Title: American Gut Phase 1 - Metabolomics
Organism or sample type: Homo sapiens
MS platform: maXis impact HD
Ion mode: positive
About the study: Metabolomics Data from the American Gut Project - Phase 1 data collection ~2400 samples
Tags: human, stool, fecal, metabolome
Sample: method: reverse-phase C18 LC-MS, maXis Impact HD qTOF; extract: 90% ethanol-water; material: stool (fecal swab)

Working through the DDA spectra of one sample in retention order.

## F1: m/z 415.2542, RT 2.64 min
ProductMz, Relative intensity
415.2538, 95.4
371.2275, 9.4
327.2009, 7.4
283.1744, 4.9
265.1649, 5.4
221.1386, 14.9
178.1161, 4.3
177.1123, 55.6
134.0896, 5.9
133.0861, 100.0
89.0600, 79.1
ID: [M+H]+ of Nonaethylene glycol (C18H38O10); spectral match. OCCOCCOCCOCCOCCOCCOCCOCCOCCO. Class: Organic oxygen compounds / Organooxygen compounds.
Peaks: 415.2538 C18H39O10+ precursor | 371.2275 C16H35O9+ (loss of C2H4O) | 327.2009 C14H31O8+ (loss of C4H8O2) | 283.1744 C12H27O7+ | 265.1649 C12H25O6+ | 221.1386 C10H21O5+ | 177.1123 C8H17O4+ | 89.0600 C4H9O2+

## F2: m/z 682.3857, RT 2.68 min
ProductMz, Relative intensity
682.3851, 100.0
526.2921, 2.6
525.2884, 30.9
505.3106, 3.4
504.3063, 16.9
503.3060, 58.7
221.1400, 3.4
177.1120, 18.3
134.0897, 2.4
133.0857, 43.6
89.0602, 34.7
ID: C28H60NO17+; most likely C28H56O17 as [M+NH4]+. No structure assigned. Class: Organooxygen compounds.
Chance of each structure for C28H56O17 [M+NH4]+: OCCOCCOCCOCCOCCOCCOCCOCCOCCOCCOCCOC1OC(CO)C(O)C(O)C1O (in silico): 22% | something else: 78%
Peaks: 682.3851 C28H60NO17+ precursor | 503.3060 C22H47O12+ | 177.1120 C8H17O4+ | 89.0602 C4H9O2+

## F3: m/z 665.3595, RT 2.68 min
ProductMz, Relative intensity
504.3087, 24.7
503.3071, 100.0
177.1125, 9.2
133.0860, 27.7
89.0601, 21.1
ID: C28H57O17+; most likely C28H56O17 as [M+H]+. No structure assigned. Class: Organooxygen compounds.
Chance of each structure for C28H56O17 [M+H]+: OCCOCCOCCOCCOCCOCCOCCOCCOCCOCCOCCOC1OC(CO)C(O)C(O)C1O (in silico): 22% | something else: 78%
Peaks: 503.3071 C22H47O12+ | 177.1125 C8H17O4+ | 89.0601 C4H9O2+

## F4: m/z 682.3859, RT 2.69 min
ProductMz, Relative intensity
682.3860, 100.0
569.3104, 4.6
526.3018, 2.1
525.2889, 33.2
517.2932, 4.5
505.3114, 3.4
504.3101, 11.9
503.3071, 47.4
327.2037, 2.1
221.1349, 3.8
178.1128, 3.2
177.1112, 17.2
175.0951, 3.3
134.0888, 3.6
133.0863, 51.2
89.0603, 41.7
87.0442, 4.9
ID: Composition C28H60NO17+; not identified further. This ion alone may not settle the call.
Peaks: 682.3860 C28H60NO17+ precursor | 503.3071 C22H47O12+ | 89.0603 C4H9O2+ | 87.0442 C4H7O2+

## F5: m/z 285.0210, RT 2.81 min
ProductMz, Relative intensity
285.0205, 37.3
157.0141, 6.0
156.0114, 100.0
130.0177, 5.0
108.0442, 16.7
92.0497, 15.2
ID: [M+H]+, C10H9ClN4O2S, Nc1ccc(S(=O)(=O)Nc2ccc(Cl)nn2)cc1, Sulfachloropyridazine [level 2] Ambiguous: Sulfaclozine (Nc1ccc(S(=O)(=O)Nc2cncc(Cl)n2)cc1) fits too. Class: Benzenoids / Benzene and substituted derivatives.
Peaks: 285.0205 C10H10ClN4O2S+ precursor | 156.0114 C6H6NO2S+ | 108.0442 C6H6NO+ | 92.0497 C6H6N+

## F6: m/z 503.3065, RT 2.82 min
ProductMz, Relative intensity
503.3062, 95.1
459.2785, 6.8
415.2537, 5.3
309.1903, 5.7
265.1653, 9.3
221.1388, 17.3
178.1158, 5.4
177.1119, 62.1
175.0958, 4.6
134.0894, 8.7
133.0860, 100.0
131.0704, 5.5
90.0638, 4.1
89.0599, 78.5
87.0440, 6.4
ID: undecaethylene glycol, C22H46O12, [M+H]+, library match (level 2). SMILES OCCOCCOCCOCCOCCOCCOCCOCCOCCOCCOCCO. Belongs to Organooxygen compounds.
Peaks: 503.3062 C22H47O12+ precursor | 265.1653 C12H25O6+ | 221.1388 C10H21O5+ | 177.1119 C8H17O4+ | 175.0958 C8H15O4+ | 131.0704 C6H11O3+ | 89.0599 C4H9O2+ | 87.0440 C4H7O2+

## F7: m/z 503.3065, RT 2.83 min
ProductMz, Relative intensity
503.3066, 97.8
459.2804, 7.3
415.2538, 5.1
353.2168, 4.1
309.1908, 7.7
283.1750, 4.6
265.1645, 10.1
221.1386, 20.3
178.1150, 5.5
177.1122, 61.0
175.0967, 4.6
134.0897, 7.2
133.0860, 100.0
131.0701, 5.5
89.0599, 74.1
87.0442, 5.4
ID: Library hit: undecaethylene glycol; C22H46O12; [M+H]+; OCCOCCOCCOCCOCCOCCOCCOCCOCCOCCOCCO. No standard was run, so an isomer is possible. Compound class: Organic oxygen compounds / Organooxygen compounds.
Peaks: 503.3066 C22H47O12+ precursor | 459.2804 C20H43O11+ (loss of C2H4O) | 283.1750 C12H27O7+ | 265.1645 C12H25O6+ | 221.1386 C10H21O5+ | 177.1122 C8H17O4+ | 175.0967 C8H15O4+ | 131.0701 C6H11O3+ | 89.0599 C4H9O2+ | 87.0442 C4H7O2+

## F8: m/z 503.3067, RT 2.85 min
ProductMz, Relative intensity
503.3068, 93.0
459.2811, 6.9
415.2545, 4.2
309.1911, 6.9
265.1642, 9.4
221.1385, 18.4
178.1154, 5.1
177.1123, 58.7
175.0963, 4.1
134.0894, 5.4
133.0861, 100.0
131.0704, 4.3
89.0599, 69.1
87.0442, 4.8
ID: [M+H]+ of undecaethylene glycol (C22H46O12); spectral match. OCCOCCOCCOCCOCCOCCOCCOCCOCCOCCOCCO. Class: Organic oxygen compounds / Organooxygen compounds.
Peaks: 503.3068 C22H47O12+ precursor | 459.2811 C20H43O11+ (loss of C2H4O) | 265.1642 C12H25O6+ | 221.1385 C10H21O5+ | 177.1123 C8H17O4+ | 175.0963 C8H15O4+ | 131.0704 C6H11O3+ | 89.0599 C4H9O2+ | 87.0442 C4H7O2+

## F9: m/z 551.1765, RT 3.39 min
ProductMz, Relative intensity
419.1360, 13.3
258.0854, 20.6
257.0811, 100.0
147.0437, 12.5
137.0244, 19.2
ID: [M+H]+, C26H30O13, O=C1CC(c2ccc(OC3OC(CO)C(O)C(O)C3OC3OCC(O)(CO)C3O)cc2)Oc2cc(O)ccc21, Liquiritin apioside [level 2] Could also be Licraside (O=C(C=Cc1ccc(O)cc1)c1ccc(OC2OC(CO)C(O)C(O)C2OC2OCC(O)(CO)C2O)cc1O). Class: Phenylpropanoids and polyketides > Flavonoids.
Peaks: 257.0811 C15H13O4+ | 147.0437 C9H7O2+

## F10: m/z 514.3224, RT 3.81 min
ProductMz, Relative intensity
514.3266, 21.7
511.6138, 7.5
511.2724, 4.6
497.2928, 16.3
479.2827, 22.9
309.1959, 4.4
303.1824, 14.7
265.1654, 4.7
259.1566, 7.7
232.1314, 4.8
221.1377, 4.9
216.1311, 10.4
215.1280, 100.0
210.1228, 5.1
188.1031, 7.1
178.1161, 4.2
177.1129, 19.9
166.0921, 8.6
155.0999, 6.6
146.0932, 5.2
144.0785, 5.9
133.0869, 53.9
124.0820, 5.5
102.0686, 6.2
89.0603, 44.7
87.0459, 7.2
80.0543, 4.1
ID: C23H48NO11+; most likely C23H44O11 as [M+NH4]+. No structure assigned.
Chance of each structure for C23H44O11 [M+NH4]+: O=C(O)CCCCCCCC(=O)OCCOCCOCCOCCOCCOCCOCCO (in silico): 20% | something else: 80%
Peaks: 514.3266 C23H48NO11+ precursor | 265.1654 C12H25O6+ | 221.1377 C10H21O5+ | 215.1280 C11H19O4+ | 177.1129 C8H17O4+ | 89.0603 C4H9O2+

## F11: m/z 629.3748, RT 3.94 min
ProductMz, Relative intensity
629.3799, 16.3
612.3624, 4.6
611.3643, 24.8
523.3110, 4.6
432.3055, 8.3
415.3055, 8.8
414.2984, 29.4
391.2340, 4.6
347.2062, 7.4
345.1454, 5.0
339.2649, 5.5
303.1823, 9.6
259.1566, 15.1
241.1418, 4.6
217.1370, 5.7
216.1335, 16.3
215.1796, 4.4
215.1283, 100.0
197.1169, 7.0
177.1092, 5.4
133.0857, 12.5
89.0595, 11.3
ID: C29H57O14+; most likely C29H56O14 as [M+H]+. No structure assigned.
Chance of each structure for C29H56O14 [M+H]+: O=C(O)CCCCCCCC(=O)OCCOCCOCCOCCOCCOCCOCCOCCOCCOCCO (in silico): 20% | something else: 80%
Peaks: 629.3799 C29H57O14+ precursor | 611.3643 C29H55O13+ (loss of H2O) | 523.3110 C25H47O11+ | 415.3055 C23H43O6+ | 391.2340 C19H35O8+ | 347.2062 C17H31O7+ | 215.1796 C16H23+ | 215.1283 C11H19O4+ | 197.1169 C11H17O3+ | 89.0595 C4H9O2+

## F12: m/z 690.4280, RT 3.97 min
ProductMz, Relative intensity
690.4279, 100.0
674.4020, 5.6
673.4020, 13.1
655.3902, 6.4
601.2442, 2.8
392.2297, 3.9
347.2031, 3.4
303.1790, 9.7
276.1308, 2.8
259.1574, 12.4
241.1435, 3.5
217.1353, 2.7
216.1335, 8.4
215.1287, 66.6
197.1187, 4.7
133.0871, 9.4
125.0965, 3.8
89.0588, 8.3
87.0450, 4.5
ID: C31H64NO15+; most likely C31H60O15 as [M+NH4]+. No structure assigned.
Chance of each structure for C31H60O15 [M+NH4]+: O=C(O)CCCCCCCC(=O)OCCOCCOCCOCCOCCOCCOCCOCCOCCOCCOCCO (in silico): 19% | something else: 81%
Peaks: 690.4279 C31H64NO15+ precursor | 673.4020 C31H61O15+ (loss of NH3) | 655.3902 C31H59O14+ (loss of H2O + NH3) | 259.1574 C16H21NO2+• | 241.1435 C13H21O4+ | 215.1287 C11H19O4+ | 125.0965 C8H13O+ | 89.0588 C4H9O2+ | 87.0450 C4H7O2+

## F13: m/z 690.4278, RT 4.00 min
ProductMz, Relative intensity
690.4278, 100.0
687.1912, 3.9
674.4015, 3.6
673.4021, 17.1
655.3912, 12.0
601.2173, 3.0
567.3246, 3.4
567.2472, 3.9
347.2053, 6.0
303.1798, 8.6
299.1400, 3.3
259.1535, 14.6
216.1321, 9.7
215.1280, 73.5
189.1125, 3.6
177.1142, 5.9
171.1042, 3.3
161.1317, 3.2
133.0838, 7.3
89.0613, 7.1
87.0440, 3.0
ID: C31H64NO15+; most likely C31H60O15 as [M+NH4]+. No structure assigned.
Chance of each structure for C31H60O15 [M+NH4]+: O=C(O)CCCCCCCC(=O)OCCOCCOCCOCCOCCOCCOCCOCCOCCOCCOCCO (in silico): 19% | something else: 81%
Peaks: 690.4278 C31H64NO15+ precursor | 673.4021 C31H61O15+ (loss of NH3) | 655.3912 C31H59O14+ (loss of H2O + NH3) | 347.2053 C17H31O7+ | 303.1798 C15H27O6+ | 259.1535 C13H23O5+ | 215.1280 C11H19O4+ | 189.1125 C9H17O4+ | 161.1317 C12H17+ | 87.0440 C4H7O2+

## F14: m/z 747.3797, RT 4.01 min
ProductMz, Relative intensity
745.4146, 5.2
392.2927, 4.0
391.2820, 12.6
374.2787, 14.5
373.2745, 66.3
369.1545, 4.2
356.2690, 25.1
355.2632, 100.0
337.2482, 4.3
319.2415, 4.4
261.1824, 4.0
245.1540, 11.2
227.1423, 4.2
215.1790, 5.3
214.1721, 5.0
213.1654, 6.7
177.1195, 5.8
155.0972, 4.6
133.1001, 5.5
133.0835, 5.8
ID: C36H59O16+; most likely C36H58O16 as [M+H]+. No structure assigned. Class: Steroids and steroid derivatives.
Chance of each structure for C36H58O16 [M+H]+: CC(CCC(=O)O)C1CCC2C3C(O)CC4CC(OC5OC(C(=O)O)C(OC6OC(CO)C(O)C(O)C6O)C(O)C5O)CCC4(C)C3CC(O)C12C (in silico): 9% | CC(CCC(=O)O)C1CCC2C3C(O)CC4CC(OC5OC(C(=O)O)C(O)C(OC6OC(CO)C(O)C(O)C6O)C5O)CCC4(C)C3CC(O)C12C (in silico): 7% | something else: 84%
Peaks: 373.2745 C24H37O3+ | 369.1545 C18H25O8+ | 355.2632 C24H35O2+ | 319.2415 C24H31+ | 245.1540 C16H21O2+ | 227.1423 C16H19O+ | 215.1790 C16H23+

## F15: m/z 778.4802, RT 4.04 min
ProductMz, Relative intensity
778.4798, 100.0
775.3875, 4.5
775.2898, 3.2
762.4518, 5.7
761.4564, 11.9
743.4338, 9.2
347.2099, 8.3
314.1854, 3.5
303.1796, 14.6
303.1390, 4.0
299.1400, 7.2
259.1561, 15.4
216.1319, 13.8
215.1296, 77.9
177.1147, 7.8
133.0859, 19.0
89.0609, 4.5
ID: Composition C35H72NO17+; not identified further.
Peaks: 778.4798 C35H72NO17+ precursor | 347.2099 C20H29NO4+• | 303.1796 C15H27O6+ | 303.1390 C21H19O2+ | 259.1561 C16H21NO2+• | 215.1296 C14H17NO+• | 177.1147 C11H15NO+•

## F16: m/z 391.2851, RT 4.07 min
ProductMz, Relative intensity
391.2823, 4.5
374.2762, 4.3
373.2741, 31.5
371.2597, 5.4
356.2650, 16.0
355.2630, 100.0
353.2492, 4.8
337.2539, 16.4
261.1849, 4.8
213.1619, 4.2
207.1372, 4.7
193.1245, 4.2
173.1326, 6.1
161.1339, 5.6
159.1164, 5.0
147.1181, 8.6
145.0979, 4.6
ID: Composition C24H39O4+; not identified further. Class: Steroids and steroid derivatives.
Peaks: 391.2823 C24H39O4+ precursor | 373.2741 C24H37O3+ (loss of H2O) | 355.2630 C24H35O2+ (loss of 2 H2O) | 337.2539 C24H33O+ (loss of 3 H2O) | 261.1849 C17H25O2+ | 207.1372 C13H19O2+ | 173.1326 C13H17+ | 159.1164 C12H15+

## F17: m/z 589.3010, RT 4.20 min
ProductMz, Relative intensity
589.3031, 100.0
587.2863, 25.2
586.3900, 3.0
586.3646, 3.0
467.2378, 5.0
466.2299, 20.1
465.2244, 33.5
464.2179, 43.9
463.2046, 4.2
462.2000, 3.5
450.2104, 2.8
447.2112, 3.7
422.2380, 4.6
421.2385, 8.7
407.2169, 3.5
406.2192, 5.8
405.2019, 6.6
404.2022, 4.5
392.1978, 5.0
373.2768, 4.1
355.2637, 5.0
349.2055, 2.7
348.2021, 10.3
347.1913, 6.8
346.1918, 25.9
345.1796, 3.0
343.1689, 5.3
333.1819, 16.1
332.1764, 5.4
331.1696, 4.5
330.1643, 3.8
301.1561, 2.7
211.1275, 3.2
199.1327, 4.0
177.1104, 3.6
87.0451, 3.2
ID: C33H41N4O6+; most likely C33H40N4O6 as [M+H]+. No structure assigned. Class: Tetrapyrroles and derivatives.
Chance of each structure for C33H40N4O6 [M+H]+: CC=C1C(=Cc2[nH]c(C=C3N=C(CC4NC(=O)C(CC)=C4C)C(C)=C3CCC(=O)O)c(CCC(=O)O)c2C)NC(=O)C1C (in silico): 11% | something else: 89%
Peaks: 589.3031 C33H41N4O6+ precursor | 465.2244 C26H31N3O5+• | 464.2179 C26H30N3O5+ | 407.2169 C21H31N2O6+ | 405.2019 C21H29N2O6+ | 392.1978 C23H26N3O3+ | 355.2637 C24H35O2+ | 346.1918 C22H24N3O+ | 343.1689 C24H23O2+ | 333.1819 C18H25N2O4+ | 332.1764 C21H22N3O+ | 331.1696 C23H23O2+ | 199.1327 C11H19O3+ | 87.0451 C4H7O2+

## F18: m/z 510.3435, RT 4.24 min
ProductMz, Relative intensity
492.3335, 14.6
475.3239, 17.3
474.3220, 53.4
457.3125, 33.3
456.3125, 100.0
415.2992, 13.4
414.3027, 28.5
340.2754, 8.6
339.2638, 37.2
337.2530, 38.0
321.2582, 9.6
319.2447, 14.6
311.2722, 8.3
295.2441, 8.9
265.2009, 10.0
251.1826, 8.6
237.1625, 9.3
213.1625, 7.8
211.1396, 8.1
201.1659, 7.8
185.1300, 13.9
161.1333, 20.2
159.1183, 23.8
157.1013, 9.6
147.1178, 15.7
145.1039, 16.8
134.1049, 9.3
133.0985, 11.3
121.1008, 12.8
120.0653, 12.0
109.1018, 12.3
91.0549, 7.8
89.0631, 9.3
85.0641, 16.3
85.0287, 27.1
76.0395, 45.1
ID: Composition C28H48NO7+; not identified further. Class: Steroids and steroid derivatives.
Peaks: 492.3335 C28H46NO6+ (loss of H2O) | 474.3220 C28H44NO5+ (loss of 2 H2O) | 456.3125 C28H42NO4+ (loss of 3 H2O) | 265.2009 C13H29O5+ | 161.1333 C12H17+ | 157.1013 C12H13+ | 147.1178 C11H15+ | 121.1008 C9H13+ | 120.0653 C4H10NO3+ | 109.1018 C8H13+ | 91.0549 C7H7+ | 85.0641 C5H9O+ | 85.0287 C4H5O2+ | 76.0395 C2H6NO2+
